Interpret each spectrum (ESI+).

spec = Spectrum(title=1, precursorMz=212.1649, precursorCharge="1+", mz_array=[212.165, 166.159, 149.132, 121.101, 114.091, 111.080, 110.096, 109.101, 107.085, 100.075, 97.101, 97.065, 96.081, 95.085, 93.070, 91.054, 86.096, 86.060, 83.085, 81.070, 79.054, 72.081, 70.065, 69.070, 67.054, 57.070, 55.054, 55.018], intensity_array=[9.59, 35.23, 38.40, 14.97, 9.41, 11.68, 8.55, 11.40, 35.13, 15.95, 7.84, 24.16, 9.61, 24.49, 58.59, 11.49, 9.14, 14.03, 61.33, 66.26, 29.05, 9.61, 9.31, 77.69, 45.41, 32.28, 100.00, 11.69], annotation=["C12H22NO2+ precursor", "", "", "C9H13+ loss of C3H9NO2", "C6H12NO+ loss of C6H10O", "C7H11O+", "C7H12N+", "C8H13+", "C8H11+", "C5H10NO+", "C7H13+", "C6H9O+", "C6H10N+", "C7H11+", "C7H9+", "C7H7+", "C5H12N+", "C4H8NO+", "C6H11+", "C6H9+", "C6H7+", "C4H10N+", "C4H8N+", "C5H9+", "C5H7+", "C4H9+", "C4H7+", "C3H3O+"])
Assignment: Level 3: related to the [M+H]+ ion of Azacyclotridecan-2-one, O=C1CCCCCCCCCCCN1, with +O -H2 (+13.9793 Da). 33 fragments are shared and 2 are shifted. Ion C12H22NO2+, neutral C12H21NO2. Most simply CH2 oxidized to a carbonyl, position undetermined. The formula is firmer than the structure. Eluted at 372 s.

spec = Spectrum(title=2, precursorMz=283.1547, precursorCharge="1+", mz_array=[247.135, 195.102, 179.070, 177.092, 149.096, 135.117, 133.065, 131.086, 123.080, 121.101, 121.064, 119.086, 117.070, 111.081, 107.085, 105.070, 99.080, 95.085, 93.070, 91.054, 89.060, 81.070, 79.054, 71.049, 69.070, 67.054, 57.070, 57.033], intensity_array=[2.55, 2.72, 3.48, 2.86, 6.15, 13.00, 8.53, 11.57, 3.26, 4.69, 4.04, 3.68, 2.55, 4.33, 5.60, 11.69, 8.39, 6.06, 13.20, 5.20, 4.30, 10.89, 7.84, 100.00, 4.56, 4.80, 3.07, 4.44], annotation=["", "", "", "", "C10H13O+", "C10H15+", "C9H9O+", "C10H11+", "", "C9H13+", "C8H9O+", "", "", "C7H11O+", "C8H11+", "C8H9+", "C6H11O+", "C7H11+", "C7H9+", "C7H7+", "C4H9O2+", "C6H9+", "C6H7+", "C4H7O+", "C5H9+", "C5H7+", "", "C3H5O+"])
Assignment: Ion formula C15H23O5+; adduct and structure open. (p = 0.99). Eluted at 373 s.

spec = Spectrum(title=3, precursorMz=323.2336, precursorCharge="1+", mz_array=[295.239, 278.213, 277.229, 251.249, 234.223, 232.207, 193.086, 189.165, 180.102, 178.160, 168.175, 166.159, 136.112, 134.096, 121.101, 119.086, 95.085, 94.065, 93.070, 91.054, 86.096, 84.081, 83.049, 81.070, 80.049, 79.054, 69.070, 67.054], intensity_array=[24.62, 35.03, 34.25, 9.51, 64.60, 33.54, 9.66, 7.65, 9.80, 8.07, 16.70, 63.04, 47.58, 15.54, 6.19, 8.84, 11.15, 6.54, 13.44, 7.92, 76.66, 100.00, 6.72, 15.98, 10.35, 10.22, 21.94, 9.29], annotation=["", "", "", "", "", "C16H26N+ loss of C2H5NO3", "C11H13O3+", "C14H21+", "C10H14NO2+", "C12H20N+", "C11H22N+", "C11H20N+", "C9H14N+", "C9H12N+", "C9H13+", "C9H11+", "C7H11+", "C6H8N+", "C7H9+", "C7H7+", "C5H12N+", "C5H10N+", "C5H7O+", "C6H9+", "C5H6N+", "C6H7+", "C5H9+", "C5H7+"])
Assignment: Ion formula C18H31N2O3+; adduct and structure open. Class: Carboxylic acids and derivatives. (p = 0.98). Eluted at 374 s.

spec = Spectrum(title=4, precursorMz=332.2588, precursorCharge="1+", mz_array=[332.260, 240.223, 240.197, 165.092, 133.086, 121.065, 95.049, 93.070, 91.054, 89.060, 86.096, 70.065], intensity_array=[28.91, 2.16, 36.72, 8.17, 7.11, 41.89, 2.66, 7.43, 100.00, 16.26, 2.08, 2.23], annotation=["C21H34NO2+ precursor", "", "C14H26NO2+ loss of C7H8", "C10H13O2+", "", "C8H9O+", "", "C7H9+", "C7H7+", "", "", ""])
Assignment: C21H34NO2+; most likely C21H34NO2 as [M]+. No structure assigned. (p = 0.75). Eluted at 374 s.

spec = Spectrum(title=5, precursorMz=345.1812, precursorCharge="1+", mz_array=[310.144, 309.161, 271.109, 263.154, 259.107, 256.134, 254.154, 242.082, 240.139, 236.143, 226.160, 214.123, 212.144, 198.128, 198.092, 195.092, 186.091, 185.083, 168.081, 158.096, 156.081, 148.060, 146.060, 144.080, 130.065, 84.080, 84.044, 69.070], intensity_array=[5.72, 6.35, 4.48, 11.30, 3.98, 34.50, 100.00, 9.52, 7.22, 7.80, 7.73, 8.02, 4.04, 49.93, 4.39, 6.16, 33.23, 6.76, 12.63, 4.21, 4.08, 4.03, 17.05, 5.25, 5.72, 11.08, 3.88, 83.64], annotation=["C19H20NO3+ loss of H2O + NH3", "", "", "C18H19N2+ loss of CH6O4", "", "C16H18NO2+ loss of C3H7NO2", "C17H20NO+ loss of C2H5NO3", "C14H12NO3+", "", "C17H18N+", "C16H20N+", "C14H16NO+", "C15H18N+", "C14H16N+", "C13H12NO+", "C13H11N2+", "C12H12NO+", "", "C12H10N+", "C11H12N+", "C11H10N+", "C5H10NO4+", "C9H8NO+", "C10H10N+", "C9H8N+", "C5H10N+", "", "C5H9+"])
Assignment: C19H25N2O4+; most likely C19H24N2O4 as [M+H]+. No structure assigned. (p = 0.83). Eluted at 375 s.

spec = Spectrum(title=6, precursorMz=263.2122, precursorCharge="1+", mz_array=[263.212, 245.201, 199.150, 178.110, 175.149, 173.132, 160.099, 157.101, 147.081, 145.100, 143.085, 135.117, 133.100, 131.085, 121.101, 119.085, 117.070, 111.055, 109.101, 107.085, 105.070, 95.085, 93.069, 91.054, 81.069, 79.054, 67.054, 55.054], intensity_array=[100.00, 15.82, 3.13, 7.08, 4.07, 16.31, 3.67, 4.51, 3.66, 5.30, 4.00, 3.01, 6.01, 10.54, 2.97, 5.98, 2.80, 5.99, 5.88, 6.26, 4.63, 7.42, 6.66, 4.11, 5.61, 4.02, 2.95, 3.86], annotation=["C16H27N2O+ precursor", "C16H25N2+ loss of H2O", "", "C10H14N2O+•", "C13H19+ loss of C3H8N2O", "C13H17+ loss of C3H10N2O", "C10H12N2+•", "", "C10H11O+", "C11H13+", "C11H11+", "C10H15+", "C10H13+", "C10H11+", "C9H13+", "C9H11+", "C9H9+", "C5H7N2O+", "C8H13+", "C8H11+", "C8H9+", "C7H11+", "C7H9+", "C7H7+", "C6H9+", "C6H7+", "C5H7+", "C4H7+"])
Assignment: Ion formula probably C16H27N2O+. (p = 0.62). Eluted at 375 s.

spec = Spectrum(title=7, precursorMz=209.0813, precursorCharge="1+", mz_array=[209.082, 153.091, 131.086, 125.060, 121.101, 121.065, 119.086, 117.960, 111.080, 111.044, 109.101, 109.065, 107.086, 105.070, 97.065, 95.086, 95.049, 93.070, 91.054, 83.049, 81.070, 79.054, 70.065, 69.070, 69.033, 67.054, 57.070, 55.054], intensity_array=[7.34, 7.51, 7.15, 7.18, 21.57, 7.43, 12.55, 11.08, 9.12, 11.81, 27.12, 8.91, 54.69, 18.48, 14.88, 43.43, 19.75, 100.00, 41.65, 20.43, 74.07, 92.87, 8.16, 21.77, 7.23, 83.64, 15.45, 63.28], annotation=["C11H13O4+ precursor", "C9H13O2+ loss of C2O2", "C10H11+ loss of CH2O4", "C7H9O2+ loss of C4H4O2", "C9H13+ loss of C2O4", "C8H9O+ loss of C3H4O3", "C9H11+ loss of C2H2O4", "", "C7H11O+ loss of C4H2O3", "C6H7O2+ loss of C5H6O2", "C8H13+ loss of C3O4", "C7H9O+", "C8H11+", "C8H9+", "C6H9O+", "C7H11+", "C6H7O+", "C7H9+", "C7H7+", "C5H7O+", "C6H9+", "C6H7+", "", "C5H9+", "C4H5O+", "C5H7+", "C4H9+", "C4H7+"])
Assignment: Ion formula C11H13O4+; adduct and structure open. (p = 0.96). Eluted at 376 s.

spec = Spectrum(title=8, precursorMz=325.2281, precursorCharge="1+", mz_array=[325.229, 233.166, 107.086, 95.085, 91.054, 86.096, 84.081, 81.070], intensity_array=[3.52, 17.65, 2.19, 2.30, 63.09, 100.00, 18.60, 2.07], annotation=["C21H29N2O+ precursor", "", "", "", "C7H7+ benzyl/tropylium", "C5H12N+", "C5H10N+", ""])
Assignment: C21H29N2O, seen as [M]+. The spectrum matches Denatonium, CC[N+](CC)(CC(=O)Nc1c(C)cccc1C)Cc1ccccc1 (MSI level 2). Class: Organic acids and derivatives / Carboxylic acids and derivatives. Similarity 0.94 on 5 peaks. Eluted at 378 s.

spec = Spectrum(title=9, precursorMz=291.1711, precursorCharge="1+", mz_array=[260.240, 214.124, 202.005, 194.947, 178.086, 162.127, 132.081, 113.023, 105.070, 86.096, 69.070, 58.027], intensity_array=[2.92, 4.99, 2.91, 2.59, 100.00, 4.91, 53.47, 4.89, 11.17, 61.72, 11.54, 2.96], annotation=["", "", "", "", "C10H12NO2+", "C11H16N+", "C9H10N+", "C5H5O3+", "C8H9+", "C5H12N+", "C5H9+", ""])
Assignment: C16H23N2O3+; most likely C16H22N2O3 as [M+H]+. No structure assigned. Class: Carboxylic acids and derivatives. (p = 0.97). Eluted at 379 s.
Possible structures for C16H22N2O3 [M+H]+ (probability): CCC(C)C(N)C(=O)N1Cc2ccccc2CC1C(=O)O 16%; CC(C)CC(N)C(=O)N1Cc2ccccc2CC1C(=O)O 12%; none of these 72%

spec = Spectrum(title=10, precursorMz=240.1963, precursorCharge="1+", mz_array=[240.196, 198.149, 184.133, 170.118, 156.102, 152.107, 142.086, 138.092, 128.071, 123.117, 121.101, 110.060, 109.101, 107.086, 98.060, 97.101, 96.045, 95.086, 93.070, 83.086, 82.029, 81.070, 79.054, 69.070, 67.054, 57.070, 56.050, 55.054], intensity_array=[51.61, 6.72, 32.35, 61.23, 52.15, 7.13, 16.41, 7.44, 12.34, 16.64, 13.10, 10.08, 58.25, 23.33, 38.40, 8.32, 14.04, 94.43, 30.47, 16.69, 10.80, 90.09, 23.39, 36.91, 100.00, 27.10, 7.69, 63.48], annotation=["C14H26NO2+ precursor", "C11H20NO2+ loss of C3H6", "C10H18NO2+ loss of C4H8", "C9H16NO2+ loss of C5H10", "C8H14NO2+ loss of C6H12", "C9H14NO+ loss of C5H12O", "", "", "", "C9H15+", "C9H13+", "", "C8H13+", "C8H11+", "", "C7H13+", "", "C7H11+", "C7H9+", "C6H11+", "", "C6H9+", "C6H7+", "C5H9+", "C5H7+", "C4H9+", "", "C4H7+"])
Assignment: Ion formula C14H26NO2+; adduct and structure open. (p = 1.00). Eluted at 379 s.

spec = Spectrum(title=11, precursorMz=258.2068, precursorCharge="1+", mz_array=[240.197, 240.140, 198.149, 184.134, 170.118, 156.102, 142.086, 138.092, 128.071, 123.117, 121.101, 110.061, 109.101, 107.086, 98.060, 97.101, 96.044, 95.085, 93.070, 83.085, 82.029, 81.070, 79.054, 69.070, 67.054, 57.070, 56.049, 55.054], intensity_array=[81.05, 15.75, 9.95, 46.66, 90.09, 65.23, 22.66, 10.31, 18.95, 20.20, 16.75, 9.66, 66.36, 26.25, 46.68, 9.84, 15.75, 99.76, 31.98, 17.19, 12.78, 97.61, 24.66, 42.36, 100.00, 24.71, 9.92, 67.09], annotation=["C14H26NO2+ loss of H2O", "", "C11H20NO2+ loss of C3H8O", "C10H18NO2+ loss of C4H10O", "C9H16NO2+ loss of C5H12O", "C8H14NO2+", "C7H12NO2+", "C8H12NO+", "C6H10NO2+", "C9H15+", "C9H13+", "C6H8NO+", "C8H13+", "C8H11+", "C5H8NO+", "C7H13+", "C5H6NO+", "C7H11+", "C7H9+", "C6H11+", "C4H4NO+", "C6H9+", "C6H7+", "C5H9+", "C5H7+", "C4H9+", "C3H6N+", "C4H7+"])
Assignment: C14H28NO3+; most likely C14H27NO3 as [M+H]+. No structure assigned. (p = 0.84). Eluted at 379 s.

spec = Spectrum(title=12, precursorMz=392.2557, precursorCharge="1+", mz_array=[293.189, 247.144, 233.165, 219.150, 149.024, 146.118, 120.081, 91.054, 86.096, 72.081], intensity_array=[5.23, 2.51, 7.56, 27.44, 5.93, 8.19, 100.00, 2.43, 9.67, 38.67], annotation=["", "", "C14H21N2O+", "C13H19N2O+", "C8H5O3+", "C7H16NO2+", "C8H10N+", "", "C5H12N+", "C4H10N+"])
Assignment: C21H34N3O4+; most likely C21H33N3O4 as [M+H]+. No structure assigned. Class: Polypeptides. (p = 0.95). Eluted at 379 s.

spec = Spectrum(title=13, precursorMz=294.2072, precursorCharge="1+", mz_array=[294.208, 276.197, 262.181, 248.201, 247.194, 234.186, 233.180, 186.969, 163.063, 156.960, 149.107, 149.083, 135.068, 110.942, 93.070, 80.104, 57.070], intensity_array=[61.77, 100.00, 27.15, 13.89, 10.97, 61.62, 5.38, 9.85, 8.98, 6.02, 6.25, 5.28, 25.12, 4.98, 6.32, 4.50, 6.30], annotation=["C17H28NO3+ precursor", "C17H26NO2+ loss of H2O", "C16H24NO2+ loss of CH4O", "C16H26NO+ loss of CH2O2", "", "C15H24NO+ loss of C2H4O2", "", "", "", "", "", "", "C8H9NO+•", "", "C7H9+", "", "C4H9+"])
Assignment: C17H28NO3+; most likely C17H27NO3 as [M+H]+. No structure assigned. (p = 0.76). Eluted at 381 s.

spec = Spectrum(title=14, precursorMz=456.2502, precursorCharge="1+", mz_array=[392.253, 311.140, 293.188, 283.146, 214.054, 212.060, 172.134, 158.117, 146.118, 140.018, 138.022, 136.076, 120.081, 115.076, 110.124, 108.089, 75.968, 70.065], intensity_array=[7.68, 7.89, 9.16, 59.91, 8.97, 8.07, 5.64, 5.83, 11.18, 32.64, 20.36, 100.00, 79.30, 9.99, 4.71, 3.62, 4.03, 4.48], annotation=["", "", "", "", "", "", "C9H18NO2+", "C8H16NO2+", "C7H16NO2+", "", "", "C8H10NO+", "C8H10N+", "C6H11O2+", "", "", "", "C4H8N+"])
Assignment: C25H34N3O5+; most likely C25H33N3O5 as [M+H]+. No structure assigned. (p = 0.95). Eluted at 381 s.
Possible structures for C25H33N3O5 [M+H]+ (probability): COC(=O)C(CC(C)C)NC(=O)C(Cc1ccccc1)NC(=O)C(N)Cc1ccc(O)cc1 (in silico) 12%; CCC(C)C(NC(=O)C(Cc1ccccc1)NC(=O)C(N)Cc1ccc(O)cc1)C(=O)OC (in silico) 3%; none of these 85%

spec = Spectrum(title=15, precursorMz=209.1540, precursorCharge="1+", mz_array=[209.154, 163.112, 147.117, 145.101, 135.117, 133.101, 131.086, 121.101, 121.065, 119.086, 117.959, 117.070, 109.101, 109.065, 107.086, 105.070, 97.065, 95.085, 95.049, 93.070, 91.054, 83.049, 81.070, 79.054, 69.070, 67.054, 57.070, 55.054], intensity_array=[10.87, 13.78, 11.32, 23.21, 14.26, 10.82, 12.72, 26.03, 10.00, 29.25, 13.22, 12.08, 14.43, 10.16, 65.23, 32.10, 11.38, 36.79, 17.52, 100.00, 43.73, 13.89, 59.72, 75.68, 23.74, 57.03, 12.44, 47.00], annotation=["C13H21O2+ precursor", "C11H15O+ loss of C2H6O", "C11H15+ loss of C2H6O2", "C11H13+ loss of C2H8O2", "C10H15+ loss of C3H6O2", "C10H13+ loss of C3H8O2", "C10H11+ loss of C3H10O2", "C9H13+ loss of C4H8O2", "C8H9O+ loss of C5H12O", "C9H11+ loss of C4H10O2", "", "", "C8H13+", "C7H9O+", "C8H11+", "C8H9+", "C6H9O+", "C7H11+", "C6H7O+", "C7H9+", "C7H7+", "C5H7O+", "C6H9+", "C6H7+", "C5H9+", "C5H7+", "C4H9+", "C4H7+"])
Assignment: Ion formula C13H21O2+; adduct and structure open. (p = 1.00). Eluted at 383 s.

spec = Spectrum(title=16, precursorMz=221.1177, precursorCharge="1+", mz_array=[221.118, 175.149, 153.055, 147.117, 145.101, 133.102, 131.086, 127.039, 123.081, 121.102, 121.065, 119.086, 117.070, 107.085, 105.070, 99.044, 95.086, 95.049, 93.070, 91.054, 83.049, 81.070, 79.054, 71.049, 67.054, 57.070, 55.054, 55.018], intensity_array=[19.60, 5.41, 12.57, 6.85, 6.77, 10.09, 7.48, 31.62, 35.21, 6.31, 6.33, 12.82, 5.95, 12.38, 30.69, 20.42, 70.70, 5.79, 25.27, 23.69, 100.00, 56.15, 21.64, 12.45, 23.65, 5.29, 43.73, 6.48], annotation=["C13H17O3+ precursor", "", "C8H9O3+ loss of C5H8", "C11H15+ loss of C2H2O3", "C11H13+ loss of C2H4O3", "C10H13+ loss of C3H4O3", "C10H11+ loss of C3H6O3", "C6H7O3+ loss of C7H10", "C8H11O+ loss of C5H6O2", "C9H13+", "C8H9O+", "C9H11+", "C9H9+", "C8H11+", "C8H9+", "C5H7O2+", "C7H11+", "C6H7O+", "C7H9+", "C7H7+", "C5H7O+", "C6H9+", "C6H7+", "C4H7O+", "C5H7+", "C4H9+", "C4H7+", "C3H3O+"])
Assignment: Ion formula C13H17O3+; adduct and structure open. (p = 1.00). Eluted at 385 s.

spec = Spectrum(title=17, precursorMz=287.2337, precursorCharge="1+", mz_array=[188.164, 185.165, 132.102, 109.101, 86.096, 72.081, 69.070, 67.054], intensity_array=[36.52, 3.64, 3.31, 2.27, 85.89, 100.00, 3.17, 2.03], annotation=["C10H22NO2+ loss of C5H9NO", "", "", "", "C5H12N+", "C4H10N+", "", ""])
Assignment: C15H31N2O3+; most likely C15H30N2O3 as [M+H]+. No structure assigned. Class: Carboxylic acids and derivatives. (p = 0.99). Eluted at 386 s.

spec = Spectrum(title=18, precursorMz=358.2705, precursorCharge="1+", mz_array=[259.202, 188.165, 185.129, 174.149, 171.113, 157.134, 143.118, 118.086, 91.054, 86.096, 72.081, 69.070], intensity_array=[4.45, 29.47, 3.72, 27.25, 3.32, 43.97, 11.10, 2.04, 2.53, 100.00, 78.61, 5.33], annotation=["C13H27N2O3+ loss of C5H9NO", "C10H22NO2+", "", "C9H20NO2+", "", "C8H17N2O+", "C7H15N2O+", "", "", "C5H12N+", "C4H10N+", "C5H9+"])
Assignment: C18H36N3O4+; most likely C18H35N3O4 as [M+H]+. No structure assigned. Class: Polypeptides. (p = 0.94). Eluted at 387 s.

spec = Spectrum(title=19, precursorMz=212.1439, precursorCharge="1+", mz_array=[212.144, 197.120, 196.113, 182.097, 181.089, 170.097, 169.089, 168.081, 157.089, 156.081, 145.065, 144.081, 143.073, 129.070, 120.081, 70.065, 69.070, 67.054], intensity_array=[100.00, 1.63, 15.44, 14.45, 1.29, 1.62, 1.57, 2.28, 5.18, 5.11, 1.30, 20.80, 16.26, 1.25, 1.38, 1.77, 59.96, 3.16], annotation=["C15H18N+ precursor", "", "C14H14N+ loss of CH4", "C13H12N+ loss of C2H6", "", "", "", "", "", "C11H10N+ loss of C4H8", "", "C10H10N+ loss of C5H8", "C10H9N+•", "", "", "", "C5H9+", "C5H7+"])
Assignment: Ion formula C15H18N+; adduct and structure open. (p = 0.99). Eluted at 387 s.

spec = Spectrum(title=20, precursorMz=241.1802, precursorCharge="1+", mz_array=[223.170, 172.100, 171.102, 167.107, 137.096, 131.086, 123.117, 123.080, 121.101, 119.086, 109.101, 109.065, 107.086, 105.070, 97.065, 95.085, 95.049, 93.070, 91.054, 83.085, 83.049, 81.070, 79.054, 69.070, 67.054, 57.070, 57.033, 55.054], intensity_array=[10.45, 16.14, 11.17, 13.07, 29.79, 8.10, 7.47, 8.54, 13.62, 17.10, 100.00, 9.14, 30.79, 12.21, 10.36, 76.81, 7.50, 35.38, 17.94, 15.69, 13.13, 66.80, 28.39, 60.11, 82.42, 22.38, 10.41, 59.08], annotation=["C14H23O2+ loss of H2O", "", "", "", "", "C10H11+", "C9H15+", "", "C9H13+", "C9H11+", "C8H13+", "", "C8H11+", "C8H9+", "C6H9O+", "C7H11+", "", "C7H9+", "C7H7+", "C6H11+", "C5H7O+", "C6H9+", "C6H7+", "C5H9+", "C5H7+", "C4H9+", "C3H5O+", "C4H7+"])
Assignment: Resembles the [M+H-H2O]+ spectrum of FA 18:1;O2 (m/z 297.2424); the precursor differs by -C4H8. 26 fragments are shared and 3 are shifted. Ion formula C14H25O3+. The link is tentative. Eluted at 388 s.

spec = Spectrum(title=21, precursorMz=415.3177, precursorCharge="1+", mz_array=[415.317, 398.291, 380.280, 228.123, 130.086, 129.102, 84.080], intensity_array=[13.81, 13.78, 8.09, 5.90, 15.59, 4.81, 100.00], annotation=["C22H43N2O5+ precursor", "C22H40NO5+ loss of NH3", "C22H38NO4+ loss of H2O + NH3", "C11H18NO4+", "C6H12NO2+", "C6H13N2O+", "C5H10N+"])
Assignment: C22H43N2O5+; most likely C22H42N2O5 as [M+H]+. No structure assigned. Class: Carboxylic acids and derivatives. (p = 0.89). Eluted at 388 s.

spec = Spectrum(title=22, precursorMz=213.1488, precursorCharge="1+", mz_array=[195.138, 157.086, 155.107, 141.091, 133.101, 127.075, 123.080, 121.101, 119.085, 109.101, 107.085, 105.070, 99.044, 97.101, 97.065, 95.085, 95.049, 93.070, 91.054, 83.085, 83.049, 81.070, 79.054, 69.070, 67.054, 57.070, 57.034, 55.054], intensity_array=[38.62, 10.71, 14.37, 16.85, 18.69, 9.40, 8.78, 18.77, 9.53, 20.73, 29.83, 13.79, 9.37, 18.02, 19.15, 96.97, 8.33, 51.12, 14.54, 9.02, 11.10, 100.00, 32.69, 43.70, 82.32, 24.69, 9.65, 95.12], annotation=["C12H19O2+ loss of H2O", "C8H13O3+ loss of C4H8", "C9H15O2+ loss of C3H6O", "C8H13O2+ loss of C4H8O", "C10H13+ loss of C2H8O3", "C7H11O2+ loss of C5H10O", "C8H11O+ loss of C4H10O2", "C9H13+ loss of C3H8O3", "C9H11+ loss of C3H10O3", "C8H13+", "C8H11+", "C8H9+", "C5H7O2+", "C7H13+", "C6H9O+", "C7H11+", "C6H7O+", "C7H9+", "C7H7+", "C6H11+", "C5H7O+", "C6H9+", "C6H7+", "C5H9+", "C5H7+", "C4H9+", "C3H5O+", "C4H7+"])
Assignment: Ion formula C12H21O3+; adduct and structure open. (p = 1.00). Eluted at 390 s.

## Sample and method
Organism or sample type: Streptomyces coelicolor
MS platform: Orbitrap ID-X
Extract: butanol
Method: Orbitrap ID-X LC-MS/MS
Title: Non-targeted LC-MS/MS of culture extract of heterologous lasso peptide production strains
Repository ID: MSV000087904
